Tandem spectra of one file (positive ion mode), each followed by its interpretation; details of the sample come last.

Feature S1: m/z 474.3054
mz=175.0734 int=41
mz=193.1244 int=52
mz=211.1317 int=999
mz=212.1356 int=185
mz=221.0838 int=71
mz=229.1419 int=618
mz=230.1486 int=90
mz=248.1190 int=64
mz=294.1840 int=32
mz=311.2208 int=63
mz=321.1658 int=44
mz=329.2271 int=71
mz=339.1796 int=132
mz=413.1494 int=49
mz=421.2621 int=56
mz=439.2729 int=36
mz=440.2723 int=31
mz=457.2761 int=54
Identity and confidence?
The ion is C24H44NO8+. This ion alone may not settle the call. (p = 0.92). Eluted at 408 s.

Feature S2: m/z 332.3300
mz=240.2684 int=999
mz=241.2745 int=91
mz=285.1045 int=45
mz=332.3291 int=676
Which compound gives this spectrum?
[M]+ of C23H42N: Benzyl-dimethyl-tetradecylammonium, CCCCCCCCCCCCCC[N+](C)(C)Cc1ccccc1, or an isomer much like it. (p = 0.95). Eluted at 429 s.
Possible structures for C23H42N [M]+ (probability): Benzyl-dimethyl-tetradecylammonium, CCCCCCCCCCCCCC[N+](C)(C)Cc1ccccc1, p=0.95; none of these, p=0.05

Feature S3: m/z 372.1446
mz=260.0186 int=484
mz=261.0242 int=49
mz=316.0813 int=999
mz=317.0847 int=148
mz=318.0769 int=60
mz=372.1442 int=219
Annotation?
Likely formula C21H25NOS2 ([M+H]+, ion C21H26NOS2+). Class: Benzothiazoles. (p = 0.93). Eluted at 513 s.
Possible structures for C21H25NOS2 [M+H]+ (probability): CC(C)(C)c1cc(Sc2nc3ccccc3s2)cc(C(C)(C)C)c1O (in silico), p=0.19; CC(C)(C)c1cc(Sc2nc3ccccc3s2)c(O)c(C(C)(C)C)c1 (in silico), p=0.04; none of these, p=0.77

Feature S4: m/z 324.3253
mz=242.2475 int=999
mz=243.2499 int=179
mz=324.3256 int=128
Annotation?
Likely formula C21H41NO ([M+H]+, ion C21H42NO+). (p = 0.96). Eluted at 523 s.
Possible structures for C21H41NO [M+H]+ (probability): CCCCCCCCCCCCCCC(=O)NC1CCCCC1 (in silico), p=0.10; none of these, p=0.90

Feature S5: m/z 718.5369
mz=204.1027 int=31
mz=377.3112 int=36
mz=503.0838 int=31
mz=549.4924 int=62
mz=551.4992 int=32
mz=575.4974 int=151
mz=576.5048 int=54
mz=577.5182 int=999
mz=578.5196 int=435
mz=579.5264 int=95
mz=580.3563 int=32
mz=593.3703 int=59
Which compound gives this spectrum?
Fragments are those of a phosphatidylethanolamine. Mass fits PE 34:1, C39H76NO8P, as [M+H]+. Eluted at 551 s.

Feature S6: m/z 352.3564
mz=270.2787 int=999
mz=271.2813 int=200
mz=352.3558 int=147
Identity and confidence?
Likely formula C23H45NO ([M+H]+, ion C23H46NO+). (p = 0.91). Eluted at 559 s.
Possible structures for C23H45NO [M+H]+ (probability): N-cyclohexylheptadecanamide, CCCCCCCCCCCCCCCCC(=O)NC1CCCCC1, p=0.25; CCCCCCCCCCCCCCCC(=O)N(C)C1CCCCC1 (in silico), p=0.04; none of these, p=0.71

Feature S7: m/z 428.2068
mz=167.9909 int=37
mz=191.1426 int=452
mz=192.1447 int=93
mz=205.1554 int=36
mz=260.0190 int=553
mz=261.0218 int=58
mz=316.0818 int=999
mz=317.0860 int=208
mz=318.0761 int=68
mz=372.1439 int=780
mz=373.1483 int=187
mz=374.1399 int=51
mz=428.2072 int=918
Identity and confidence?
Assigned ions: 372.1439 C21H26NOS2+, 316.0818 C17H18NOS2+. Likely formula C25H33NOS2 ([M+H]+, ion C25H34NOS2+). (p = 0.96). Eluted at 566 s.

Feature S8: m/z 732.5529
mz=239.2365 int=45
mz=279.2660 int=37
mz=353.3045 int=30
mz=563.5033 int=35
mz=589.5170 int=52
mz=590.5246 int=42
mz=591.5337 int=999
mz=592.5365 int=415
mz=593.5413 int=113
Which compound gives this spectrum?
Lipid: PE 35:1 (C40H78NO8P, [M+H]+). Eluted at 589 s.

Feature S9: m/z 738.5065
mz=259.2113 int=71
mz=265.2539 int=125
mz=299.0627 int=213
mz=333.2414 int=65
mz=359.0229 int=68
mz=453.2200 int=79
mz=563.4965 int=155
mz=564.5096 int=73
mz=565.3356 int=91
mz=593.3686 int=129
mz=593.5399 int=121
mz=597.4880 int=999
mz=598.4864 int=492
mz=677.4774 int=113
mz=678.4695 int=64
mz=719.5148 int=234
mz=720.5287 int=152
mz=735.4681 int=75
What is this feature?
PE 36:5, C41H72NO8P, [M+H]+; phosphatidylethanolamine by its class-specific fragments. Eluted at 601 s.

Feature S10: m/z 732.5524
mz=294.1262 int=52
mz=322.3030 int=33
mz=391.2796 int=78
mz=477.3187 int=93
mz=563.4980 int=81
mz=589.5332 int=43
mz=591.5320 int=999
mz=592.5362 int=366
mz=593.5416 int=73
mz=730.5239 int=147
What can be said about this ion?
Fragments are those of a phosphatidylethanolamine. Mass fits PE 35:1, C40H78NO8P, as [M+H]+. Eluted at 619 s.

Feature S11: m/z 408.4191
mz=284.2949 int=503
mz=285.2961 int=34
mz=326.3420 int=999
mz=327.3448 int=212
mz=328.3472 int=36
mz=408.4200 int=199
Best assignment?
Assigned ions: 326.3420 C21H44NO+, 284.2949 C18H38NO+. Likely formula C27H53NO ([M+H]+, ion C27H54NO+). (p = 0.96). Eluted at 630 s.

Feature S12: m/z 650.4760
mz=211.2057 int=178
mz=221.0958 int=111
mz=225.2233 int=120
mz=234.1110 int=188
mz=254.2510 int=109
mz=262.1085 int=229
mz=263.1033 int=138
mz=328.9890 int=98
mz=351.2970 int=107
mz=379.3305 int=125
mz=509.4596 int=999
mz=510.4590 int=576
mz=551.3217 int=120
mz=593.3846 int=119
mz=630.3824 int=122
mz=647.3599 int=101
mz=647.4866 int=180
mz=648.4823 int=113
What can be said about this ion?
Fragments: 263.1033 C11H20O5P+, 221.0958 C16H13O+, 211.2057 C14H27O+. [M+H]+ of PE 29:0, C34H68NO8P (rule-based lipid annotation). Eluted at 635 s.

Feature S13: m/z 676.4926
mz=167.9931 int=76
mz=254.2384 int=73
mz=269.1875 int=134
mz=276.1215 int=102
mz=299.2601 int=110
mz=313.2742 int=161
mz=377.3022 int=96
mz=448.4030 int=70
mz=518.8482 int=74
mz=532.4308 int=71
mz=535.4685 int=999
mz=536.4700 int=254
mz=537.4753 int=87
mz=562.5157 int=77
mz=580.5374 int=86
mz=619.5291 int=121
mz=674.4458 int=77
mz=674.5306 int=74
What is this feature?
Main product ions: 313.2742 C19H37O3+, 269.1875 C12H30O4P+. [M+H]+ of PE 31:1, C36H70NO8P (rule-based lipid annotation). Eluted at 673 s.

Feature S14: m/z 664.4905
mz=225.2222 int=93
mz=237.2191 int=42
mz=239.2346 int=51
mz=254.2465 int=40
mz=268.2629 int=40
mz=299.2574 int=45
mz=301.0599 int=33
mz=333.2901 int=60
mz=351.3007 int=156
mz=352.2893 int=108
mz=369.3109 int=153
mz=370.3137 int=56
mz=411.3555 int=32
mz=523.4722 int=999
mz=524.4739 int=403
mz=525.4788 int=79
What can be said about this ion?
Level 3: PE 30:0 | C35H70NO8P | [M+H]+. Eluted at 724 s.

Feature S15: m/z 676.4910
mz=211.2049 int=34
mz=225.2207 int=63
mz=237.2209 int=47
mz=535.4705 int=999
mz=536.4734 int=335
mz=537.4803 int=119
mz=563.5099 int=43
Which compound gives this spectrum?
Peaks explained: 535.4705 C34H63O4+, 237.2209 C16H29O+, 225.2207 C15H29O+. PE 31:1, C36H70NO8P, [M+H]+; phosphatidylethanolamine by its class-specific fragments. Eluted at 725 s.

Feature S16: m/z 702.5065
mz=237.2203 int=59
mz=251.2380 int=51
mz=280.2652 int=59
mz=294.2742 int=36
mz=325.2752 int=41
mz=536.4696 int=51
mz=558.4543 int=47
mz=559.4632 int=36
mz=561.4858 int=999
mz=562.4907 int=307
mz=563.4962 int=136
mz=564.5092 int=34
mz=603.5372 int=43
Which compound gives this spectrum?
PE 33:2, C38H72NO8P, [M+H]+; phosphatidylethanolamine by its class-specific fragments. Eluted at 726 s.

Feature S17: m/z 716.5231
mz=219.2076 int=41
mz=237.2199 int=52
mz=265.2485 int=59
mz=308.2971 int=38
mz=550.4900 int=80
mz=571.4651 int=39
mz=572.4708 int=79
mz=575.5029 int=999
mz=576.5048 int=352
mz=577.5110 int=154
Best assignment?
PE 34:2, C39H74NO8P, [M+H]+; phosphatidylethanolamine by its class-specific fragments. Eluted at 730 s.

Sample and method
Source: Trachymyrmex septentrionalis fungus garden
Instrument: maXis
Study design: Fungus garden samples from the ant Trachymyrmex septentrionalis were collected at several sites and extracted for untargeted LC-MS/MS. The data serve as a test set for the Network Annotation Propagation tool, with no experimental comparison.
Method: C18 reversed phase, ESI, maXis Q-TOF
Material: fungus garden
Extract: dichloromethane/methanol
Title: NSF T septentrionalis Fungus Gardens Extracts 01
